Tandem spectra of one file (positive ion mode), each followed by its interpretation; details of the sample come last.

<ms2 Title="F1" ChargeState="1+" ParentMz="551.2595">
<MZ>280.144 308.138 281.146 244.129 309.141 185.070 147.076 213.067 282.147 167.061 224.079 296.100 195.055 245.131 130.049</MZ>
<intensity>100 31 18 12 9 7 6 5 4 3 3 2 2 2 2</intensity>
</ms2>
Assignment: C28H35N6O6+; most likely C28H34N6O6 as [M+H]+. No structure assigned. Likely class: Carboxylic acids and derivatives. Confidence 0.95. Elutes at 309 s.
Peak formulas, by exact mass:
- 244.129 C10H18N3O4+
- 213.067 C12H9N2O2+
- 147.076 C5H11N2O3+

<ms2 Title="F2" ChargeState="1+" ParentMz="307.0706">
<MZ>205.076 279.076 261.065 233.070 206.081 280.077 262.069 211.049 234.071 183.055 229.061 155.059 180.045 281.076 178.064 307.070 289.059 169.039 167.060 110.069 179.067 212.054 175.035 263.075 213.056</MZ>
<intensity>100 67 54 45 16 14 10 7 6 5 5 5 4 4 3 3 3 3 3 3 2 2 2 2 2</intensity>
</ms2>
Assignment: C17H11N2O4+; most likely C17H10N2O4 as [M+H]+. No structure assigned. Likely class: Harmala alkaloids. Confidence 0.98. Elutes at 312 s.
Peak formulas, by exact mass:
- 307.070 C17H11N2O4+ (precursor)
- 279.076 C16H11N2O3+ (loss of CO)
- 261.065 C16H9N2O2+ (loss of CH2O2)
- 233.070 C15H9N2O+ (loss of C2H2O3)
- 211.049 C12H7N2O2+ (loss of C5H4O2)
- 205.076 C14H9N2+
- 183.055 C11H7N2O+
- 155.059 C10H7N2+
Structure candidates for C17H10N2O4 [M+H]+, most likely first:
- O=C(O)c1cc2c([nH]c3ccccc32)c(C(=O)c2ccco2)n1 (in silico) (14%)
- O=Cc1ccc(-c2nc(C(=O)O)cc3c2[nH]c2ccccc23)o1 (in silico) (3%)
- other (83%)

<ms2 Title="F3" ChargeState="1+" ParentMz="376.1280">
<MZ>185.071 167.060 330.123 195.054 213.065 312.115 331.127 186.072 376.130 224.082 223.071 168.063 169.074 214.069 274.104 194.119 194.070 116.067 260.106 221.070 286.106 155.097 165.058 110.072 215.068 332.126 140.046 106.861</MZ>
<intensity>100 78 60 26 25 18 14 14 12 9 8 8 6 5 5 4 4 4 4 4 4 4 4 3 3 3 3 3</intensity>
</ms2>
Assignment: C21H18N3O4+; most likely C21H17N3O4 as [M+H]+. No structure assigned. Confidence 0.97. Elutes at 312 s.
Peak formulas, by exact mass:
- 376.130 C21H18N3O4+ (precursor)
- 330.123 C20H16N3O2+ (loss of CH2O2)
- 312.115 C20H14N3O+ (loss of CH2O2 + H2O)
- 224.082 C13H10N3O+
- 223.071 C10H11N2O4+
- 213.065 C12H9N2O2+
- 195.054 C12H7N2O+
- 194.070 C12H8N3+
- 185.071 C11H9N2O+
- 167.060 C11H7N2+
Structure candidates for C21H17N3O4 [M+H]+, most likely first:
- O=C(NC(Cc1ccc(O)cc1)C(=O)O)c1cc2c(cn1)[nH]c1ccccc12 (17%)
- O=C(NC(Cc1ccc(O)cc1)C(=O)O)c1nccc2c1[nH]c1ccccc12 (in silico) (16%)
- other (67%)

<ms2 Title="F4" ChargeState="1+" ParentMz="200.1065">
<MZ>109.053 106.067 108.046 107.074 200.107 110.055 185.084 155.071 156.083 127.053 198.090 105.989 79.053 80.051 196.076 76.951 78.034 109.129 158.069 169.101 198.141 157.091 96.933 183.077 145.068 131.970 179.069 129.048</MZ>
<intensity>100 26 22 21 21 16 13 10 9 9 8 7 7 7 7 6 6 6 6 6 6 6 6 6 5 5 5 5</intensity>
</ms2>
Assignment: C13H14NO+; most likely C13H13NO as [M+H]+. No structure assigned. Likely class: Benzene and substituted derivatives. Confidence 0.97. Elutes at 316 s.
Peak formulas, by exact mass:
- 200.107 C13H14NO+ (precursor)
- 127.053 C10H7+ (loss of C3H7NO)
- 108.046 C6H6NO+ (loss of C7H8)
- 106.067 C7H8N+ (loss of C6H6O)
- 80.051 C5H6N+
- 79.053 C6H7+
- 78.034 C5H4N+
Structure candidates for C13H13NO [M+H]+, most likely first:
- p-(p-Toluidino)phenol, Cc1ccc(Nc2ccc(O)cc2)cc1 (32%)
- 3-(4-methylanilino)phenol, Cc1ccc(Nc2cccc(O)c2)cc1 (6%)
- other (62%)

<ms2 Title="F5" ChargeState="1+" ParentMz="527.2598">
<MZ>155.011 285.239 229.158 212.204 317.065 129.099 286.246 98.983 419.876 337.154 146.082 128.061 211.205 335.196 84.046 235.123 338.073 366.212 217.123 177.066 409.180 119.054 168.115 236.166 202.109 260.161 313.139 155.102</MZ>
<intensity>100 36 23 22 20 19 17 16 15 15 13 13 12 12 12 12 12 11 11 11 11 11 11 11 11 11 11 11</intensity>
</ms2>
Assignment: Composition C23H44O11P+; not identified further. Another ion of the same compound would help confirm this. Confidence 0.95. Elutes at 343 s.
Peak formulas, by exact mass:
- 335.196 C16H32O5P+
- 317.065 C9H18O10P+
- 313.139 C12H26O7P+
- 229.158 C16H21O+
- 217.123 C14H17O2+
- 211.205 C14H27O+
- 177.066 C7H14O3P+
- 155.011 C3H8O5P+
- 98.983 H4O4P+

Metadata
Source given for the study: environmental samples
Acquired on: maXis
Preparation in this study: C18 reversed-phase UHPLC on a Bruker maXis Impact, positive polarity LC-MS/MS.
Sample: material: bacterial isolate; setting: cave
Dataset: Cave Bacteria Metabolic Profiling
